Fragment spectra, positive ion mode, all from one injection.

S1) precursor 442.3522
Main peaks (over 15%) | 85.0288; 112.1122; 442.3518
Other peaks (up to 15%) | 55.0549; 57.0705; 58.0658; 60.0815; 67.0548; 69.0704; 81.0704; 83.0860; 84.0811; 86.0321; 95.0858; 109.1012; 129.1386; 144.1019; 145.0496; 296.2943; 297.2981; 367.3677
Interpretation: Lipid: CAR 18:1;O (C25H47NO5, [M+H]+). Only the carbons, unsaturation and extra oxygens of the chain are known. Retention time: 2.9 min.
Peaks: 442.3518 C25H48NO5+ (precursor); 296.2943 C19H38NO+; 144.1019 C7H14NO2+; 112.1122 C7H14N+; 95.0858 C7H11+; 85.0288 C4H5O2+; 84.0811 C5H10N+; 81.0704 C6H9+; 67.0548 C5H7+; 60.0815 C3H10N+

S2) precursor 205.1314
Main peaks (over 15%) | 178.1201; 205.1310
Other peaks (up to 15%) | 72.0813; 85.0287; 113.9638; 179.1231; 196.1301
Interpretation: Composition C10H18N2NaO+; not identified further. Retention time: 2.5 min.
Peaks: 205.1310 C10H18N2NaO+ (precursor); 178.1201 C9H17NNaO+ (loss of HCN)

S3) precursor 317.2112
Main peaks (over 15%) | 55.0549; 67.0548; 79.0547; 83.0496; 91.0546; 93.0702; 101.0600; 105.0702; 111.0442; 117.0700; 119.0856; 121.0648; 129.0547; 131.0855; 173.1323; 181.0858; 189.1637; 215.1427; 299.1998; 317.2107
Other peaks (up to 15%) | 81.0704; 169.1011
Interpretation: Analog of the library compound (CCC=CCC(O)C=CC1C(O)CC2OC(=CCCCC(=O)O)CC21); mass difference -34.0055, -H2O2. 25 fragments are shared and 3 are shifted. That gives C20H28O3 ([M+H]+). The scaffold is a hypothesis. Retention time: 2.5 min.
Peaks: 317.2107 C20H29O3+ (precursor); 299.1998 C20H27O2+ (loss of H2O); 181.0858 C10H13O3+; 169.1011 C13H13+; 131.0855 C10H11+; 129.0547 C6H9O3+; 121.0648 C8H9O+; 119.0856 C9H11+; 117.0700 C9H9+; 111.0442 C6H7O2+; 105.0702 C8H9+; 101.0600 C5H9O2+; 93.0702 C7H9+; 91.0546 C7H7+; 83.0496 C5H7O+; 81.0704 C6H9+; 79.0547 C6H7+; 67.0548 C5H7+; 55.0549 C4H7+

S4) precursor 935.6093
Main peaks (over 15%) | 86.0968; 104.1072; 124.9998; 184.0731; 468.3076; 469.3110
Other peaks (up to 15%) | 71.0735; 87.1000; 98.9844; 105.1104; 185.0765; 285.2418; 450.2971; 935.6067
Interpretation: Composition C44H93N2O14P2+; not identified further. Likely class: Glycerophospholipids. Retention time: 2.8 min.
Peaks: 935.6067 C44H93N2O14P2+ (precursor); 450.2971 C22H45NO6P+; 184.0731 C5H15NO4P+; 124.9998 C2H6O4P+; 104.1072 C5H14NO+; 86.0968 C5H12N+

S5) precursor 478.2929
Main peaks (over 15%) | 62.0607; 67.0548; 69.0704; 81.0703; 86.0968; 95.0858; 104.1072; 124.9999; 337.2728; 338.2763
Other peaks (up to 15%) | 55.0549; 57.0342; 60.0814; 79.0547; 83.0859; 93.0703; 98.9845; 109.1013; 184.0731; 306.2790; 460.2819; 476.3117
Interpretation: Composition C23H45NO7P+; not identified further. Likely class: Glycerophospholipids. Retention time: 2.9 min.
Peaks: 460.2819 C23H43NO6P+ (loss of H2O); 337.2728 C21H37O3+; 306.2790 C20H36NO+; 184.0731 C5H15NO4P+; 124.9999 C2H6O4P+; 109.1013 C8H13+; 104.1072 C5H14NO+; 98.9845 H4O4P+; 95.0858 C7H11+; 93.0703 C7H9+; 86.0968 C5H12N+; 83.0859 C6H11+; 81.0703 C6H9+; 79.0547 C6H7+; 69.0704 C5H9+; 67.0548 C5H7+; 62.0607 C2H8NO+; 60.0814 C3H10N+; 57.0342 C3H5O+; 55.0549 C4H7+

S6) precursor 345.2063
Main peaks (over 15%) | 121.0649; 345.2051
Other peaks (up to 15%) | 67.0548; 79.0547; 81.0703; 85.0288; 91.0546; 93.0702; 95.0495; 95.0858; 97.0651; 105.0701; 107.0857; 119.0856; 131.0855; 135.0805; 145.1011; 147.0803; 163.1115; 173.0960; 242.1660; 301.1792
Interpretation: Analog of 11-Ketotestosterone (CC12CCC(=O)C=C1CCC1C2C(=O)CC2(C)C(O)CCC12); mass difference +42.0106, +C2H2O. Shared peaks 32, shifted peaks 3. So [M+H]+ of C21H28O4. Treat the relationship as a lead only. Retention time: 2.6 min.
Peaks: 345.2051 C21H29O4+ (precursor); 301.1792 C19H25O3+ (loss of C2H4O); 173.0960 C12H13O+; 163.1115 C11H15O+; 147.0803 C10H11O+; 145.1011 C11H13+; 135.0805 C9H11O+; 131.0855 C10H11+; 121.0649 C8H9O+; 119.0856 C9H11+; 107.0857 C8H11+; 105.0701 C8H9+; 97.0651 C6H9O+; 95.0858 C7H11+; 95.0495 C6H7O+; 93.0702 C7H9+; 91.0546 C7H7+; 81.0703 C6H9+; 79.0547 C6H7+; 67.0548 C5H7+

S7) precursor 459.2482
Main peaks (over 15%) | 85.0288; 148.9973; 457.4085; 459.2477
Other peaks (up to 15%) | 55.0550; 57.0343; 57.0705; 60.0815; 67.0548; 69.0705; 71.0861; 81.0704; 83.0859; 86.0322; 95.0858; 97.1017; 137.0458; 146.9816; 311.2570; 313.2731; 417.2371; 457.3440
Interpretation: Composition C21H41NaO7P+; not identified further. Another ion of the same compound would help confirm this. Retention time: 3.3 min.
Peaks: 459.2477 C21H41NaO7P+ (precursor); 417.2371 C19H39NaO6P+ (loss of C2H2O); 313.2731 C19H37O3+; 311.2570 C17H36NaO3+; 148.9973 C2H7NaO4P+; 146.9816 C2H5NaO4P+; 97.1017 C7H13+; 95.0858 C7H11+; 85.0288 C4H5O2+; 83.0859 C6H11+; 81.0704 C6H9+; 71.0861 C5H11+; 69.0705 C5H9+; 67.0548 C5H7+; 57.0705 C4H9+; 57.0343 C3H5O+; 55.0550 C4H7+

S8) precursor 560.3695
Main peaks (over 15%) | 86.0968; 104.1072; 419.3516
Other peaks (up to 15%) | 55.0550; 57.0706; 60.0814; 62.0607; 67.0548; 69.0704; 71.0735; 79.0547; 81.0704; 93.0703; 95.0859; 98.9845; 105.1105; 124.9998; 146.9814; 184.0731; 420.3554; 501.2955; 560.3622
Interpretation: Composition C27H56NNaO7P+; not identified further. Likely class: Glycerophospholipids. Another ion of the same compound would help confirm this. Retention time: 3.1 min.
Peaks: 501.2955 C24H47NaO7P+ (loss of C3H9N); 419.3516 C25H48NaO3+; 146.9814 C2H5NaO4P+; 104.1072 C5H14NO+; 95.0859 C7H11+; 93.0703 C7H9+; 86.0968 C5H12N+; 81.0704 C6H9+; 79.0547 C6H7+; 67.0548 C5H7+; 62.0607 C2H8NO+; 60.0814 C3H10N+; 55.0550 C4H7+

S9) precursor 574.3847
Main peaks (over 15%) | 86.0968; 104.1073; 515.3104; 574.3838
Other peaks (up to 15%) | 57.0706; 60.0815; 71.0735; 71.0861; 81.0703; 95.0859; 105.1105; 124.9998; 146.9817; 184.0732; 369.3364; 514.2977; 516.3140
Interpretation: C28H58NNaO7P+; most likely C28H58NO7P as [M+Na]+. No structure assigned. Likely class: Glycerophospholipids. Retention time: 3.2 min.
Peaks: 574.3838 C28H58NNaO7P+ (precursor); 515.3104 C25H49NaO7P+ (loss of C3H9N); 146.9817 C2H5NaO4P+; 104.1073 C5H14NO+; 86.0968 C5H12N+; 60.0815 C3H10N+; 57.0706 C4H9+

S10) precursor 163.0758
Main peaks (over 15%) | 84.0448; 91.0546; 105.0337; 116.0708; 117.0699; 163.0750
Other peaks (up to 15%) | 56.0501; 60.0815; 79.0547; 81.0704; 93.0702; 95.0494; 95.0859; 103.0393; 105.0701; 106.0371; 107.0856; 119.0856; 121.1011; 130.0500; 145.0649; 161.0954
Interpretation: C10H11O2+; most likely C10H10O2 as [M+H]+. No structure assigned. Retention time: 2.7 min.
Peaks: 163.0750 C10H11O2+ (precursor); 145.0649 C10H9O+ (loss of H2O); 119.0856 C9H11+ (loss of CO2); 117.0699 C9H9+ (loss of CH2O2); 107.0856 C8H11+ (loss of C2O2); 105.0701 C8H9+ (loss of C2H2O2); 105.0337 C7H5O+ (loss of C3H6O); 95.0494 C6H7O+ (loss of C4H4O); 93.0702 C7H9+ (loss of C3H2O2); 91.0546 C7H7+ (loss of C3H4O2); 81.0704 C6H9+ (loss of C4H2O2); 79.0547 C6H7+ (loss of C4H4O2)
Chance of each structure for C10H10O2 [M+H]+: 0.30 Benzoylacetone, CC(=O)CC(=O)c1ccccc1; 0.15 Allyl benzoate, C=CCOC(=O)c1ccccc1; 0.03 3-(4-methylpent-3-en-1-ynyl)-2H-furan-5-one, CC(C)=CC#CC1=CC(=O)OC1; 0.52 something else

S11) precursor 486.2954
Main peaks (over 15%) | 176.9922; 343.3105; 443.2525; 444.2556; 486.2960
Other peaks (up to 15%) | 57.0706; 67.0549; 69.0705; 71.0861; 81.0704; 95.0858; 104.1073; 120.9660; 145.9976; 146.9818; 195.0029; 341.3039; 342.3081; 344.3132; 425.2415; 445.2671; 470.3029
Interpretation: Composition C23H46NNaO6P+; not identified further. Retention time: 3.0 min.
Peaks: 486.2960 C23H46NNaO6P+ (precursor); 443.2525 C21H41NaO6P+ (loss of C2H5N); 425.2415 C21H39NaO5P+ (loss of C2H7NO); 176.9922 C3H7NaO5P+; 146.9818 C2H5NaO4P+; 145.9976 C2H6NNaO3P+; 104.1073 C5H14NO+; 71.0861 C5H11+; 67.0549 C5H7+; 57.0706 C4H9+

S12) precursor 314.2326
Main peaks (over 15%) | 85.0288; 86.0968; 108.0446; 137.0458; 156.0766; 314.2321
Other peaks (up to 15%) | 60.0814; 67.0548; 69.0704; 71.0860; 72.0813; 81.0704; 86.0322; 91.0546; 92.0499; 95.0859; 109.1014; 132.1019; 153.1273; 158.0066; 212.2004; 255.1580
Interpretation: acylcarnitine; CAR 10:1; C17H31NO4; [M+H]+. The chain is known only by its carbons and double bonds. Retention time: 2.6 min.
Peaks: 314.2321 C17H32NO4+ (precursor); 212.2004 C13H26NO+; 153.1273 C10H17O+; 132.1019 C6H14NO2+; 109.1014 C8H13+; 108.0446 C6H6NO+; 95.0859 C7H11+; 92.0499 C6H6N+; 91.0546 C7H7+; 86.0968 C5H12N+; 85.0288 C4H5O2+; 81.0704 C6H9+; 72.0813 C4H10N+; 71.0860 C5H11+; 69.0704 C5H9+; 67.0548 C5H7+; 60.0814 C3H10N+

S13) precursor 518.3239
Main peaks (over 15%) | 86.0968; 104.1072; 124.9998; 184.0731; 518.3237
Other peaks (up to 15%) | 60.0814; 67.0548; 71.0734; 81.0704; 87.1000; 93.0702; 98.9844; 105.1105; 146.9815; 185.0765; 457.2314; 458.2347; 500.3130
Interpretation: Composition C24H50NNaO7P+; not identified further. Likely class: Glycerophospholipids. Another ion of the same compound would help confirm this. Retention time: 2.8 min.
Peaks: 518.3237 C24H50NNaO7P+ (precursor); 500.3130 C24H48NNaO6P+ (loss of H2O); 104.1072 C5H14NO+; 86.0968 C5H12N+; 60.0814 C3H10N+

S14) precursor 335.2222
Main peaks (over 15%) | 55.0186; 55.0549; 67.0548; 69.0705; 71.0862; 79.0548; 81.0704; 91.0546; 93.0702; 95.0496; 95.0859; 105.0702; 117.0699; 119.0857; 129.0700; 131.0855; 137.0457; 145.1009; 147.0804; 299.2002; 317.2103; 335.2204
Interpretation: Composition C20H31O4+; not identified further. Retention time: 2.7 min.
Peaks: 335.2204 C20H31O4+ (precursor); 317.2103 C20H29O3+ (loss of H2O); 299.2002 C20H27O2+ (loss of 2 H2O); 147.0804 C10H11O+; 145.1009 C11H13+; 131.0855 C10H11+; 129.0700 C10H9+; 119.0857 C9H11+; 117.0699 C9H9+; 105.0702 C8H9+; 95.0859 C7H11+; 95.0496 C6H7O+; 93.0702 C7H9+; 91.0546 C7H7+; 81.0704 C6H9+; 79.0548 C6H7+; 71.0862 C5H11+; 69.0705 C5H9+; 67.0548 C5H7+; 55.0549 C4H7+; 55.0186 C3H3O+

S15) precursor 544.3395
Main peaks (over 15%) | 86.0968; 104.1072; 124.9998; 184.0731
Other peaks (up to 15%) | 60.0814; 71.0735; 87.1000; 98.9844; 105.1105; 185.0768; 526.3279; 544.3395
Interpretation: Composition C26H52NNaO7P+; not identified further. Likely class: Glycerophospholipids. Another ion of the same compound would help confirm this. Retention time: 2.9 min.
Peaks: 544.3395 C26H52NNaO7P+ (precursor); 104.1072 C5H14NO+; 86.0968 C5H12N+; 60.0814 C3H10N+

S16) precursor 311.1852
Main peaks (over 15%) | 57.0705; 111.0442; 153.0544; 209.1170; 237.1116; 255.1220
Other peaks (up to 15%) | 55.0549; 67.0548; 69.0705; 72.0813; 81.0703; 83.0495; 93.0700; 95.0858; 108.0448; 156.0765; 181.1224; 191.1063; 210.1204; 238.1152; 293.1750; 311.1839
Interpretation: Composition C17H27O5+; not identified further. Retention time: 2.8 min.
Peaks: 311.1839 C17H27O5+ (precursor); 293.1750 C17H25O4+ (loss of H2O); 255.1220 C13H19O5+ (loss of C4H8); 237.1116 C13H17O4+ (loss of C4H10O); 209.1170 C12H17O3+; 191.1063 C12H15O2+; 181.1224 C11H17O2+; 153.0544 C8H9O3+; 111.0442 C6H7O2+; 95.0858 C7H11+; 93.0700 C7H9+; 83.0495 C5H7O+; 81.0703 C6H9+; 69.0705 C5H9+; 67.0548 C5H7+; 57.0705 C4H9+; 55.0549 C4H7+

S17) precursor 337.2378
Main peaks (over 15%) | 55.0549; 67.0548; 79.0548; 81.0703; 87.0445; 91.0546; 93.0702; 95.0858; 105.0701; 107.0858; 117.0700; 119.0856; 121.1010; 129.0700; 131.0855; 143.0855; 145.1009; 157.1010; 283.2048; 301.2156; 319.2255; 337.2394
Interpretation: Composition C20H33O4+; not identified further. Retention time: 2.6 min.
Peaks: 337.2394 C20H33O4+ (precursor); 301.2156 C20H29O2+ (loss of 2 H2O); 283.2048 C20H27O+ (loss of 3 H2O); 157.1010 C12H13+; 145.1009 C11H13+; 143.0855 C11H11+; 131.0855 C10H11+; 129.0700 C10H9+; 121.1010 C9H13+; 119.0856 C9H11+; 117.0700 C9H9+; 107.0858 C8H11+; 105.0701 C8H9+; 95.0858 C7H11+; 93.0702 C7H9+; 91.0546 C7H7+; 87.0445 C4H7O2+; 81.0703 C6H9+; 79.0548 C6H7+; 67.0548 C5H7+; 55.0549 C4H7+
Chance of each structure: 0.30 dinoprost, CCCCCC(O)C=CC1C(O)CC(O)C1CC=CCCCC(=O)O as [M+H-H2O]+; 0.26 PGB1, CCCCCC(O)C=CC1=C(CCCCCCC(=O)O)C(=O)CC1 as [M+H]+; 0.04 Prostaglandin F2-alpha 1,11-lactone, CCCCCC(O)C=CC1C2CC(O)C1CC=CCCCC(=O)O2 as [M+H]+; 0.40 something else

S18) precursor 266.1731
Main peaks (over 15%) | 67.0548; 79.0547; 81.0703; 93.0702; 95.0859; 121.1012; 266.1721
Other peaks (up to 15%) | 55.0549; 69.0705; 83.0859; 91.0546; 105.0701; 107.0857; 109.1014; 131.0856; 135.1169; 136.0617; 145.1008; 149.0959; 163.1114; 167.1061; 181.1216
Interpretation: Composition C13H25NNaO3+; not identified further. Another ion of the same compound would help confirm this. Retention time: 2.6 min.
Peaks: 266.1721 C13H25NNaO3+ (precursor); 167.1061 C10H15O2+ (loss of C3H10NNaO); 163.1114 C11H15O+; 149.0959 C10H13O+; 145.1008 C11H13+; 135.1169 C10H15+; 131.0856 C10H11+; 121.1012 C9H13+; 109.1014 C8H13+; 107.0857 C8H11+; 105.0701 C8H9+; 95.0859 C7H11+; 93.0702 C7H9+; 91.0546 C7H7+; 83.0859 C6H11+; 81.0703 C6H9+; 79.0547 C6H7+; 69.0705 C5H9+; 67.0548 C5H7+; 55.0549 C4H7+

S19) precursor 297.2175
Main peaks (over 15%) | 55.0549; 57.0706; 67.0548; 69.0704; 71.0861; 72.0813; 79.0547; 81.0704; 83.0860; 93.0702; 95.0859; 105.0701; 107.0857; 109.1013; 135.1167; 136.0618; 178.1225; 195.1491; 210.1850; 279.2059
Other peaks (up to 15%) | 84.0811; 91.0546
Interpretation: Tentative composition C16H29N2O3+. Retention time: 2.7 min.
Peaks: 279.2059 C16H27N2O2+ (loss of H2O); 210.1850 C13H24NO+ (loss of C3H5NO2); 195.1491 C11H19N2O+; 178.1225 C11H16NO+; 135.1167 C10H15+; 109.1013 C8H13+; 107.0857 C8H11+; 105.0701 C8H9+; 95.0859 C7H11+; 93.0702 C7H9+; 91.0546 C7H7+; 84.0811 C5H10N+; 83.0860 C6H11+; 81.0704 C6H9+; 79.0547 C6H7+; 72.0813 C4H10N+; 71.0861 C5H11+; 69.0704 C5H9+; 67.0548 C5H7+; 57.0706 C4H9+; 55.0549 C4H7+

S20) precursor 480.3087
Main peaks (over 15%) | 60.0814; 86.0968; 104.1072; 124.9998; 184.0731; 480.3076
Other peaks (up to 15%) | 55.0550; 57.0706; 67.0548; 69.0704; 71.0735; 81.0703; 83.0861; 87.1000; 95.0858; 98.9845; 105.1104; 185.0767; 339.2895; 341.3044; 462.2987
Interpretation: Lipid: LPC 15:1 (C23H46NO7P, [M+H]+). The chain is known only by its carbons and double bonds. Retention time: 2.8 min.
Peaks: 480.3076 C23H47NO7P+ (precursor); 462.2987 C23H45NO6P+ (loss of H2O); 184.0731 C5H15NO4P+; 124.9998 C2H6O4P+; 104.1072 C5H14NO+; 98.9845 H4O4P+; 86.0968 C5H12N+; 69.0704 C5H9+; 60.0814 C3H10N+

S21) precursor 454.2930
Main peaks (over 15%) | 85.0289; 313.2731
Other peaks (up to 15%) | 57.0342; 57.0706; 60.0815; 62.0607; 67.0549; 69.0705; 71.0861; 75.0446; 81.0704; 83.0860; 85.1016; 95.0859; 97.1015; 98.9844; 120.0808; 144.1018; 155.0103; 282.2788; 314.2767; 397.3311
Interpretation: Composition C21H45NO7P+; not identified further. Likely class: Glycerophospholipids. Retention time: 3.3 min.
Peaks: 313.2731 C19H37O3+; 98.9844 H4O4P+; 95.0859 C7H11+; 85.1016 C6H13+; 85.0289 C4H5O2+; 71.0861 C5H11+; 62.0607 C2H8NO+; 60.0815 C3H10N+; 57.0706 C4H9+; 57.0342 C3H5O+

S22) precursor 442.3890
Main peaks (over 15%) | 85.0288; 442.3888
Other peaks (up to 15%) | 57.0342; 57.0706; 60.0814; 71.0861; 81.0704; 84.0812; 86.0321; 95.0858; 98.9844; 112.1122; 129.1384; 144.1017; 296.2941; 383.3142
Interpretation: Lipid: CAR 19:0 (C26H51NO4, [M+H]+). Branching and the place of the chain on the backbone are not determined. Retention time: 3.2 min.
Peaks: 442.3888 C26H52NO4+ (precursor); 112.1122 C7H14N+; 85.0288 C4H5O2+; 60.0814 C3H10N+

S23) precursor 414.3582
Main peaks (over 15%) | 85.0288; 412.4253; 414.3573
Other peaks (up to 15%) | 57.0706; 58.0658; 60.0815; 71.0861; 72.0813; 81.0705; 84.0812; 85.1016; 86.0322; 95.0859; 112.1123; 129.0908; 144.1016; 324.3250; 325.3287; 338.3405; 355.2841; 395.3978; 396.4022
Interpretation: acylcarnitine; CAR 17:0; C24H47NO4; [M+H]+. Retention time: 3.1 min.
Peaks: 414.3573 C24H48NO4+ (precursor); 129.0908 C7H13O2+; 112.1123 C7H14N+; 85.0288 C4H5O2+; 84.0812 C5H10N+; 72.0813 C4H10N+; 71.0861 C5H11+; 60.0815 C3H10N+; 58.0658 C3H8N+; 57.0706 C4H9+

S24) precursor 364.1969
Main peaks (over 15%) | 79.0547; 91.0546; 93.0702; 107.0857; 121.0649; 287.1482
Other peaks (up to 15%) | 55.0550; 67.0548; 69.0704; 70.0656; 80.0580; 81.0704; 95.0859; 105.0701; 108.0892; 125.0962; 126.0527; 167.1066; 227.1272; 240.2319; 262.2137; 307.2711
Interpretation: C16H30NO8+; most likely C16H26O8 as [M+NH4]+. No structure assigned. Likely class: Carboxylic acids and derivatives. Retention time: 2.7 min.
Peaks: 287.1482 C14H23O6+ (loss of C2H7NO2); 227.1272 C12H19O4+; 167.1066 C10H15O2+; 125.0962 C8H13O+; 121.0649 C8H9O+; 107.0857 C8H11+; 105.0701 C8H9+; 95.0859 C7H11+; 93.0702 C7H9+; 91.0546 C7H7+; 81.0704 C6H9+; 79.0547 C6H7+; 69.0704 C5H9+; 67.0548 C5H7+; 55.0550 C4H7+
Chance of each structure for C16H26O8 [M+NH4]+: 0.17 3,6,8-triacetyloxyoctyl acetate, CC(=O)OCCC(CCC(CCOC(C)=O)OC(C)=O)OC(C)=O; 0.09 [6-acetyloxy-2,5-bis(acetyloxymethyl)hexyl] acetate, CC(=O)OCC(CCC(COC(C)=O)COC(C)=O)COC(C)=O; 0.08 2,7,8-triacetyloxyoctyl acetate, CC(=O)OCC(CCCCC(COC(C)=O)OC(C)=O)OC(C)=O; 0.08 (3,5,6-triacetyloxy-2-methylheptyl) acetate, CC(=O)OCC(C)C(CC(OC(C)=O)C(C)OC(C)=O)OC(C)=O; 0.58 something else

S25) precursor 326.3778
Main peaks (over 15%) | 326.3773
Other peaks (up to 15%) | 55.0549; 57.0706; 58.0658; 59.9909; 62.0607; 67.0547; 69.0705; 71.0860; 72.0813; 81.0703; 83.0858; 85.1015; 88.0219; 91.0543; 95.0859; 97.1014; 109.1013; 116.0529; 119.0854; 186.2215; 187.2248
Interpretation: Composition C22H48N+; not identified further. Likely class: Organonitrogen compounds. Retention time: 3.1 min.
Peaks: 326.3773 C22H48N+ (precursor); 186.2215 C12H28N+; 97.1014 C7H13+; 85.1015 C6H13+; 83.0858 C6H11+; 72.0813 C4H10N+; 71.0860 C5H11+; 69.0705 C5H9+; 58.0658 C3H8N+; 57.0706 C4H9+; 55.0549 C4H7+

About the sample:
Species: Mus musculus
Mass spectrometer: Q Exactive Plus
Preparation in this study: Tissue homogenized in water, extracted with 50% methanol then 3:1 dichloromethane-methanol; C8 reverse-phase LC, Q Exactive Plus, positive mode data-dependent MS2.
Sample: time: 10 days of treatment; treatment: carnitine; intestine segment position: C; health: acute Chagas disease (T. cruzi infected); material: large intestine tissue
Study: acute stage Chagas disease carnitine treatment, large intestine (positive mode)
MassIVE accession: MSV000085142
